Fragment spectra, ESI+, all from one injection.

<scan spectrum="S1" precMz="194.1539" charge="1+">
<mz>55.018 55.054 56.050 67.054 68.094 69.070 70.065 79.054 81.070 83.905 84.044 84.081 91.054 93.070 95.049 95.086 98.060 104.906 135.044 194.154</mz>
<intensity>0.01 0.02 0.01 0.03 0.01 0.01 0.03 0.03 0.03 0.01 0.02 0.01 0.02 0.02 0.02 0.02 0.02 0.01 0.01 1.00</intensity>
<ion>"C3H3O+" "C4H7+" "C3H6N+" "C5H7+" "" "C5H9+" "C4H8N+" "C6H7+" "C6H9+" "" "C4H6NO+" "C5H10N+" "C7H7+" "C7H9+" "C6H7O+ (loss of C6H13N)" "C7H11+ (loss of C5H9NO)" "C5H8NO+ (loss of C7H12)" "" "" "C12H20NO+ precursor"</ion>
</scan>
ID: Ion C12H20NO+, likely [M+H]+ of C12H19NO; structure open. RT 8.3 min. Energy setting: 57.
Chance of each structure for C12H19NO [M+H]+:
- 1-azatricyclo[7.3.1.05,13]tridecan-2-one, O=C1CCC2CCCC3CCCN1C32 (0.15)
- 4-methyl-9-azatricyclo[7.3.0.03,5]dodecan-8-one, CC1C2CCC(=O)N3CCCC3CC12 (0.06)
- C=CCC1CCCC(=O)N2CCCC12 (0.05)
- other (0.74)

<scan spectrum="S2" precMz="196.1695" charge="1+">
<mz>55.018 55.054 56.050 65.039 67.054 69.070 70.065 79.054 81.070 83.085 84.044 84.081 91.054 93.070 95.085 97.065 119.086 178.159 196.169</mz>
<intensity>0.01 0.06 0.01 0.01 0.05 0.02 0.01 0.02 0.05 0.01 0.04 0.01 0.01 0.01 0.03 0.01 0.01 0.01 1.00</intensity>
<ion>"C3H3O+" "C4H7+" "C3H6N+" "C5H5+" "C5H7+" "C5H9+" "C4H8N+" "C6H7+" "C6H9+" "C6H11+" "C4H6NO+" "C5H10N+" "C7H7+" "C7H9+" "C7H11+" "C6H9O+ (loss of C6H13N)" "C9H11+ (loss of C3H11NO)" "C12H20N+ (loss of H2O)" "C12H22NO+ precursor"</ion>
</scan>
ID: Ion C12H22NO+, likely [M+H]+ of C12H21NO; structure open. RT 8.1 min. Energy setting: 57.
Chance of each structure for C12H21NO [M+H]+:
- 5-[(E)-oct-1-enyl]pyrrolidin-2-one, CCCCCCC=CC1CCC(=O)N1 (0.17)
- other (0.83)

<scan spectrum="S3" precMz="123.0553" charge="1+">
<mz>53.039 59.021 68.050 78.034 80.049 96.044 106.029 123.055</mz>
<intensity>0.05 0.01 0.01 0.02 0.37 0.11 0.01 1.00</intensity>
<ion>"C4H5+ (loss of C2H2N2O)" "" "C4H6N+ (loss of C2HNO)" "C5H4N+ (loss of CH3NO)" "C5H6N+ (loss of HNCO)" "C5H6NO+ (loss of HCN)" "C6H4NO+ (loss of NH3)" "C6H7N2O+ precursor"</ion>
</scan>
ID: Putatively Nicotinamide (C6H6N2O, [M+H]+): N=C(O)c1cccnc1. RT 8.3 min. Energy setting: 57.

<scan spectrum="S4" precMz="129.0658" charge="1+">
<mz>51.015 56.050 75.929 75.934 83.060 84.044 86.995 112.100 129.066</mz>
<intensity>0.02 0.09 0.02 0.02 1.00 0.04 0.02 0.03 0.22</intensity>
<ion>"" "C3H6N+ (loss of C2H3NO2)" "" "" "C4H7N2+ (loss of CH2O2)" "C4H6NO+ (loss of CH3NO)" "" "" "C5H9N2O2+ precursor"</ion>
</scan>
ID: Ion C5H9N2O2+, likely [M+H]+ of C5H8N2O2; structure open. Class: Carboxylic acids and derivatives. RT 8.3 min. Energy setting: 57.
Chance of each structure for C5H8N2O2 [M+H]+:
- 3-methyl-4,5-dihydro-1H-pyrazole-5-carboxylic acid, CC1=NNC(C(=O)O)C1 (0.10)
- 2-Amino-4-cyanobutanoic acid, N#CCCC(N)C(=O)O (0.06)
- 2-methyl-4,5-dihydro-1H-imidazole-5-carboxylic acid, CC1=NCC(C(=O)O)N1 (0.05)
- 1,4,5,6-tetrahydropyridazine-6-carboxylic acid, O=C(O)C1CCC=NN1 (0.04)
- other (0.75)

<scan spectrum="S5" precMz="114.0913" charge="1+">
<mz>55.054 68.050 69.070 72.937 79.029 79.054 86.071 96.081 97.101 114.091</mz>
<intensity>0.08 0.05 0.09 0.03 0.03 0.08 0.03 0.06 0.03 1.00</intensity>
<ion>"C4H7+ (loss of C2H5NO)" "C4H6N+ (loss of C2H6O)" "C5H9+ (loss of CH3NO)" "" "" "C6H7+ (loss of H2O + NH3)" "" "C6H10N+ (loss of H2O)" "" "C6H12NO+ precursor"</ion>
</scan>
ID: Ion formula C6H12NO+; adduct and structure open. RT 8.2 min. Energy setting: 57.

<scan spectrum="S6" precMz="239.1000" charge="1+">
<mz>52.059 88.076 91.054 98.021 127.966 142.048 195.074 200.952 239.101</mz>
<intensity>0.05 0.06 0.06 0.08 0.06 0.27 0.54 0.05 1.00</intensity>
<ion>"" "C4H10NO+" "C7H7+" "C2H5NNaO2+" "" "C4H9NNaO3+ (loss of C5H7NO)" "C7H12N2NaO3+ (loss of C2H4O)" "" "C9H16N2NaO4+ precursor"</ion>
</scan>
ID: Ion C9H16N2NaO4+, likely [M+Na]+ of C9H16N2O4; structure open. Class: Carboxylic acids and derivatives. RT 8.2 min. Energy setting: 57.
Chance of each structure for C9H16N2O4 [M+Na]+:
- H-thr-pro-oh, CC(O)C(N)C(=O)N1CCCC1C(=O)O (0.43)
- prolylthreonine, CC(O)C(NC(=O)C1CCCN1)C(=O)O (0.07)
- other (0.50)

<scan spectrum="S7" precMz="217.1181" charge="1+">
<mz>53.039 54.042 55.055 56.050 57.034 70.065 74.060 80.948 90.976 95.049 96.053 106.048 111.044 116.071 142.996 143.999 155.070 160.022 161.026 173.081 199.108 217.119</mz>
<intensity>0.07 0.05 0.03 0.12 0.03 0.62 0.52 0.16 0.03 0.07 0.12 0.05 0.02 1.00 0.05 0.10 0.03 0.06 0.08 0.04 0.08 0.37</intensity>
<ion>"" "" "" "C3H6N+" "" "C4H8N+" "C3H8NO+" "" "" "" "" "" "" "C5H10NO2+" "" "" "" "" "" "" "C9H15N2O3+ (loss of H2O)" "C9H17N2O4+ precursor"</ion>
</scan>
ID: Tentative: H-thr-pro-oh (C9H16N2O4, [M+H]+), OC(=O)C1CCCN1C(=O)C(N)C(C)O, or a close isomer. Compound class: Organic acids and derivatives / Carboxylic acids and derivatives. RT 8.1 min. Energy setting: 57.

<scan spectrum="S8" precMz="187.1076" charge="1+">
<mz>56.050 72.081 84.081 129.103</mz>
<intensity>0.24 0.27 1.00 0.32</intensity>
<ion>"C3H6N+" "C4H10N+" "C5H10N+" "C6H13N2O+ (loss of C2H2O2)"</ion>
</scan>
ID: Ion formula C8H15N2O3+; adduct and structure open. RT 8.3 min. Energy setting: 57.

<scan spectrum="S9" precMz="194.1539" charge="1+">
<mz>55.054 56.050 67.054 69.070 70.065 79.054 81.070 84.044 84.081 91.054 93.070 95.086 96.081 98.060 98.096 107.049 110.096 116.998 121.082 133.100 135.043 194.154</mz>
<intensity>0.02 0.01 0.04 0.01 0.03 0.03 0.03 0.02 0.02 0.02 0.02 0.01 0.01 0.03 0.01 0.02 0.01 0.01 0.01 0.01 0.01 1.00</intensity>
<ion>"C4H7+" "C3H6N+" "C5H7+" "C5H9+" "C4H8N+" "C6H7+" "C6H9+" "C4H6NO+" "C5H10N+" "C7H7+" "C7H9+" "C7H11+ (loss of C5H9NO)" "C6H10N+ (loss of C6H10O)" "C5H8NO+ (loss of C7H12)" "C6H12N+ (loss of C6H8O)" "C7H7O+ (loss of C5H13N)" "C7H12N+ (loss of C5H8O)" "" "" "" "" "C12H20NO+ precursor"</ion>
</scan>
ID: Ion C12H20NO+, likely [M+H]+ of C12H19NO; structure open. RT 8.1 min. Energy setting: 57.
Chance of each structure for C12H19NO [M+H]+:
- 1-azatricyclo[7.3.1.05,13]tridecan-2-one, O=C1CCC2CCCC3CCCN1C32 (0.15)
- 4-methyl-9-azatricyclo[7.3.0.03,5]dodecan-8-one, CC1C2CCC(=O)N3CCCC3CC12 (0.06)
- C=CCC1CCCC(=O)N2CCCC12 (0.05)
- other (0.74)

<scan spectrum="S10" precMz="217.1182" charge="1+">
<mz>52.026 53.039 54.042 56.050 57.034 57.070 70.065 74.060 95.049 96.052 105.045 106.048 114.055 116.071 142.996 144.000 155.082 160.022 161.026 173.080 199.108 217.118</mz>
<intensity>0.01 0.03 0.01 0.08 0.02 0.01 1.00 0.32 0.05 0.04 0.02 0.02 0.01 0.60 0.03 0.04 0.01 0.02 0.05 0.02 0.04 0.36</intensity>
<ion>"" "" "" "C3H6N+" "" "" "C4H8N+" "C3H8NO+" "" "" "" "" "C5H8NO2+" "C5H10NO2+" "" "" "C7H11N2O2+ (loss of C2H6O2)" "" "" "" "C9H15N2O3+ (loss of H2O)" "C9H17N2O4+ precursor"</ion>
</scan>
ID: [M+H]+ of C9H16N2O4. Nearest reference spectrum H-thr-pro-oh, CC(O)C(N)C(=O)N1CCCC1C(=O)O; the fit is partial, so an isomer is as likely. RT 8.3 min. Energy setting: 57.

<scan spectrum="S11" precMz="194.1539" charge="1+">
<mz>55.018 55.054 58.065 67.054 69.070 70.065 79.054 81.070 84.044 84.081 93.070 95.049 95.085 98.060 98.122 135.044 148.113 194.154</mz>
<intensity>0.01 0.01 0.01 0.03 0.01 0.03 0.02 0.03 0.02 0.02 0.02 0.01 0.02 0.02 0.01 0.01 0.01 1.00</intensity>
<ion>"C3H3O+" "C4H7+" "C3H8N+" "C5H7+" "C5H9+" "C4H8N+" "C6H7+" "C6H9+" "C4H6NO+" "C5H10N+" "C7H9+" "C6H7O+ (loss of C6H13N)" "C7H11+ (loss of C5H9NO)" "C5H8NO+ (loss of C7H12)" "" "" "C10H14N+ (loss of C2H6O)" "C12H20NO+ precursor"</ion>
</scan>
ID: Ion C12H20NO+, likely [M+H]+ of C12H19NO; structure open. RT 8.2 min. Energy setting: 57.
Chance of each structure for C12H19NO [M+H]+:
- 1-azatricyclo[7.3.1.05,13]tridecan-2-one, O=C1CCC2CCCC3CCCN1C32 (0.15)
- 4-methyl-9-azatricyclo[7.3.0.03,5]dodecan-8-one, CC1C2CCC(=O)N3CCCC3CC12 (0.06)
- C=CCC1CCCC(=O)N2CCCC12 (0.05)
- other (0.74)

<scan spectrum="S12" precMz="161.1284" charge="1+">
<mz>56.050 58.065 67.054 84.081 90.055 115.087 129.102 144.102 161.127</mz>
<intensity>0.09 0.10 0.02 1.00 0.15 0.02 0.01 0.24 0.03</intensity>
<ion>"C3H6N+" "C3H8N+" "" "C5H10N+ (loss of C2H7NO2)" "C3H8NO2+ (loss of C4H9N)" "" "" "C7H14NO2+ (loss of NH3)" "C7H17N2O2+ precursor"</ion>
</scan>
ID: Ion formula C7H17N2O2+; adduct and structure open. RT 8.3 min. Energy setting: 57.

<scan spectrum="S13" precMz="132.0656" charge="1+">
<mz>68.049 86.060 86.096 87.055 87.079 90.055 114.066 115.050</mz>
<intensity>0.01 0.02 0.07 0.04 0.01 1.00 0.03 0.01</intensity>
<ion>"" "" "" "" "" "C3H8NO2+ (loss of C2H2O)" "" ""</ion>
</scan>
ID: Ion C5H10NO3+, likely [M+H]+ of C5H9NO3; structure open. Class: Carboxylic acids and derivatives. RT 8.2 min. Energy setting: 57.
Chance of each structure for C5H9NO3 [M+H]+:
- N-acetylalanine, CC(=O)NC(C)C(=O)O (0.28)
- other (0.72)

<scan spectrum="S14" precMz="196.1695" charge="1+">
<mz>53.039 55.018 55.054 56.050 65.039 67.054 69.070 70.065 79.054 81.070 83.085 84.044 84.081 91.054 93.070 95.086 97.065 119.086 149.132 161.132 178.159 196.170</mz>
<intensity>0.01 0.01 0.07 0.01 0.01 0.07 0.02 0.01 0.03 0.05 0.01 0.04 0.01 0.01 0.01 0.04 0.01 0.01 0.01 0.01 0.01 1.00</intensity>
<ion>"C4H5+" "C3H3O+" "C4H7+" "C3H6N+" "C5H5+" "C5H7+" "C5H9+" "C4H8N+" "C6H7+" "C6H9+" "C6H11+" "C4H6NO+" "C5H10N+" "C7H7+" "C7H9+" "C7H11+" "C6H9O+ (loss of C6H13N)" "C9H11+ (loss of C3H11NO)" "C11H17+ (loss of CH5NO)" "C12H17+ (loss of H2O + NH3)" "C12H20N+ (loss of H2O)" "C12H22NO+ precursor"</ion>
</scan>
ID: Ion C12H22NO+, likely [M+H]+ of C12H21NO; structure open. RT 8.3 min. Energy setting: 57.
Chance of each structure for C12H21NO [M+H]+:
- 5-[(E)-oct-1-enyl]pyrrolidin-2-one, CCCCCCC=CC1CCC(=O)N1 (0.16)
- other (0.84)

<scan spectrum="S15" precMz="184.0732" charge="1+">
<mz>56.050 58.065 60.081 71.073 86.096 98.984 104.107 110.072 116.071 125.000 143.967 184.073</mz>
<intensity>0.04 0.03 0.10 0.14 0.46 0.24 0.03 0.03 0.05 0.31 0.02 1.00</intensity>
<ion>"C3H6N+" "C3H8N+" "C3H10N+" "" "C5H12N+ (loss of H3PO4)" "H4O4P+ (loss of C5H11N)" "C5H14NO+ (loss of HPO3)" "" "" "C2H6O4P+ (loss of C3H9N)" "" "C5H15NO4P+ precursor"</ion>
</scan>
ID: Ion formula C5H15NO4P+; adduct and structure open. RT 8.2 min. Energy setting: 57.

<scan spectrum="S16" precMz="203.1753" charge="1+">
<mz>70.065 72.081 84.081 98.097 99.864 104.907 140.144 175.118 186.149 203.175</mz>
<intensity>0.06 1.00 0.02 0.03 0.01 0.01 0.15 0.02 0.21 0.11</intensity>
<ion>"C4H8N+" "C4H10N+" "" "" "" "" "C9H18N+ (loss of CH5NO2)" "" "C10H20NO2+ (loss of NH3)" "C10H23N2O2+ precursor"</ion>
</scan>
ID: Ion C10H23N2O2+, likely [M+H]+ of C10H22N2O2; structure open. RT 8.3 min. Energy setting: 57.
Chance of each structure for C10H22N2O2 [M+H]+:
- CC(C)CC(NCCCCN)C(=O)O (0.39)
- other (0.61)

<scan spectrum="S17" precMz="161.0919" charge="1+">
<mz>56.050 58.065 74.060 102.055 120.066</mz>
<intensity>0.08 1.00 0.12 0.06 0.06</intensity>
<ion>"C3H6N+" "C3H8N+" "C3H8NO+ (loss of C3H5NO2)" "C4H8NO2+ (loss of C2H5NO)" "C4H10NO3+ (loss of C2H3N)"</ion>
</scan>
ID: Ion formula C6H13N2O3+; adduct and structure open. Class: Carboxylic acids and derivatives. RT 8.2 min. Energy setting: 57.

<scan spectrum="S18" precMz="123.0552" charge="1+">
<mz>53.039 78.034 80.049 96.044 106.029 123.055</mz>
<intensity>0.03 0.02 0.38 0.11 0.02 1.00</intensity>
<ion>"C4H5+ (loss of C2H2N2O)" "C5H4N+ (loss of CH3NO)" "C5H6N+ (loss of HNCO)" "C5H6NO+ (loss of HCN)" "C6H4NO+ (loss of NH3)" "C6H7N2O+ precursor"</ion>
</scan>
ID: Nicotinamide, C6H6N2O, [M+H]+, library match (level 2). SMILES N=C(O)c1cccnc1. (Pyridines and derivatives). RT 8.2 min. Energy setting: 57.

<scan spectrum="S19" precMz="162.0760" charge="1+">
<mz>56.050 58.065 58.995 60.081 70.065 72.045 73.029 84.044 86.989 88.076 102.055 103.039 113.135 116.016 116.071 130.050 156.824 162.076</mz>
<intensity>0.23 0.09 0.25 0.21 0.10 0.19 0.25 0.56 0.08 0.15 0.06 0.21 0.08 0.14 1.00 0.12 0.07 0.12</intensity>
<ion>"C3H6N+" "C3H8N+" "" "C3H10N+" "C4H8N+ (loss of C2H4O4)" "C3H6NO+ (loss of C3H6O3)" "C3H5O2+ (loss of C3H7NO2)" "C4H6NO+ (loss of C2H6O3)" "" "C4H10NO+ (loss of C2H2O3)" "C4H8NO2+ (loss of C2H4O2)" "C4H7O3+ (loss of C2H5NO)" "" "" "C5H10NO2+ (loss of CH2O2)" "C5H8NO3+ (loss of CH4O)" "" "C6H12NO4+ precursor"</ion>
</scan>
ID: Ion C6H12NO4+, likely [M+H]+ of C6H11NO4; structure open. RT 8.2 min. Energy setting: 57.

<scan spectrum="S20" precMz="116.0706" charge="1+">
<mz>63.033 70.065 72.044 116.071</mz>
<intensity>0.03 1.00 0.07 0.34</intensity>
<ion>"" "C4H8N+ (loss of CH2O2)" "C3H6NO+ (loss of C2H4O)" "C5H10NO2+ precursor"</ion>
</scan>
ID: Ion formula C5H10NO2+; adduct and structure open. Class: Carboxylic acids and derivatives. May be an in-source fragment. RT 8.1 min. Energy setting: 57.

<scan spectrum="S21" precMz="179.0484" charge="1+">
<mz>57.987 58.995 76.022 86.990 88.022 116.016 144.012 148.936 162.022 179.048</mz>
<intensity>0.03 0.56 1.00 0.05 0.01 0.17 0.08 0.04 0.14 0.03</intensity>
<ion>"" "C2H3S+" "C2H6NS+" "C3H3OS+ (loss of C2H8N2O2)" "C3H6NS+ (loss of C2H5NO3)" "C4H6NOS+ (loss of CH5NO2)" "" "" "" "C5H11N2O3S+ precursor"</ion>
</scan>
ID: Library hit: Cys-gly; C5H10N2O3S; [M+H]+; O=C(O)CNC(=O)C(N)CS. RT 8.3 min. Energy setting: 57.

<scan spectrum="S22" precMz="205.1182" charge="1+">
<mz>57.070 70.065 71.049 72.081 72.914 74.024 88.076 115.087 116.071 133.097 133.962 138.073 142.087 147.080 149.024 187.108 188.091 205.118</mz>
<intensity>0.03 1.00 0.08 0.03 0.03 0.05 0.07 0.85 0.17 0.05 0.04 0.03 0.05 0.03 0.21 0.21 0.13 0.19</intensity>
<ion>"" "C4H8N+" "C4H7O+" "" "" "C2H4NO2+" "C4H10NO+" "C5H11N2O+ (loss of C3H6O3)" "C5H10NO2+ (loss of C3H7NO2)" "C5H13N2O2+ (loss of C3H4O2)" "" "" "C7H12NO2+ (loss of CH5NO2)" "" "" "C8H15N2O3+ (loss of H2O)" "C8H14NO4+ (loss of NH3)" "C8H17N2O4+ precursor"</ion>
</scan>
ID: Ion C8H17N2O4+, likely [M+H]+ of C8H16N2O4; structure open. Class: Carboxylic acids and derivatives. RT 8.3 min. Energy setting: 57.

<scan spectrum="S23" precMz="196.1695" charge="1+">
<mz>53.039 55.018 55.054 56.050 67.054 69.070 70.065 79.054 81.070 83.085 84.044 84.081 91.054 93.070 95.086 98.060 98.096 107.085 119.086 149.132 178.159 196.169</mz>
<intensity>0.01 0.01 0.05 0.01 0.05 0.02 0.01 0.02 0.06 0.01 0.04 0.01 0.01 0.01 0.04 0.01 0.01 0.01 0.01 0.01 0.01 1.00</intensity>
<ion>"C4H5+" "C3H3O+" "C4H7+" "C3H6N+" "C5H7+" "C5H9+" "C4H8N+" "C6H7+" "C6H9+" "C6H11+" "C4H6NO+" "C5H10N+" "C7H7+" "C7H9+" "C7H11+" "C5H8NO+ (loss of C7H14)" "C6H12N+ (loss of C6H10O)" "C8H11+ (loss of C4H11NO)" "C9H11+ (loss of C3H11NO)" "C11H17+ (loss of CH5NO)" "C12H20N+ (loss of H2O)" "C12H22NO+ precursor"</ion>
</scan>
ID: Ion C12H22NO+, likely [M+H]+ of C12H21NO; structure open. RT 8.2 min. Energy setting: 57.
Chance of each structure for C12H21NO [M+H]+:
- 5-[(E)-oct-1-enyl]pyrrolidin-2-one, CCCCCCC=CC1CCC(=O)N1 (0.16)
- other (0.84)

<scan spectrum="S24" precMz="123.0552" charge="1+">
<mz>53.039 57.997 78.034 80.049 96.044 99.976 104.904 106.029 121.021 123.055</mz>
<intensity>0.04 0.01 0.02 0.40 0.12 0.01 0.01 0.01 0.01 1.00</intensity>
<ion>"C4H5+ (loss of C2H2N2O)" "" "C5H4N+ (loss of CH3NO)" "C5H6N+ (loss of HNCO)" "C5H6NO+ (loss of HCN)" "" "" "C6H4NO+ (loss of NH3)" "" "C6H7N2O+ precursor"</ion>
</scan>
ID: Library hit: Nicotinamide; C6H6N2O; [M+H]+; c1ncccc1C(=N)O. Compound class: Organoheterocyclic compounds / Pyridines and derivatives. RT 8.2 min. Energy setting: 57.

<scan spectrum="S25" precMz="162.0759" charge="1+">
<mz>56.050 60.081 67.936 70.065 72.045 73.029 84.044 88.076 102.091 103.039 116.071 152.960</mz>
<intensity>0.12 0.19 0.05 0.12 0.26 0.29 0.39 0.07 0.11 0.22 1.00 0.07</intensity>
<ion>"C3H6N+" "C3H10N+" "" "C4H8N+ (loss of C2H4O4)" "C3H6NO+ (loss of C3H6O3)" "C3H5O2+ (loss of C3H7NO2)" "C4H6NO+ (loss of C2H6O3)" "C4H10NO+ (loss of C2H2O3)" "" "C4H7O3+ (loss of C2H5NO)" "C5H10NO2+ (loss of CH2O2)" ""</ion>
</scan>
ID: Ion C6H12NO4+, likely [M+H]+ of C6H11NO4; structure open. RT 8.2 min. Energy setting: 57.

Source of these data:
Species: Homo sapiens; Rickettsia parkeri
Mass spectrometer: Thermo Q Exactive HF hybrid Orbitrap
Study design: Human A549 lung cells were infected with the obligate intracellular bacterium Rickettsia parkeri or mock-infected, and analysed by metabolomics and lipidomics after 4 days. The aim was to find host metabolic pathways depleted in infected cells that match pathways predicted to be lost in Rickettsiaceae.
Strain: A549
Time: 4 days
Treatment: Rickettsia parkeri infection
Material: A549 cells
Run details: genotype: Rickettsia parkeri & human
Dataset: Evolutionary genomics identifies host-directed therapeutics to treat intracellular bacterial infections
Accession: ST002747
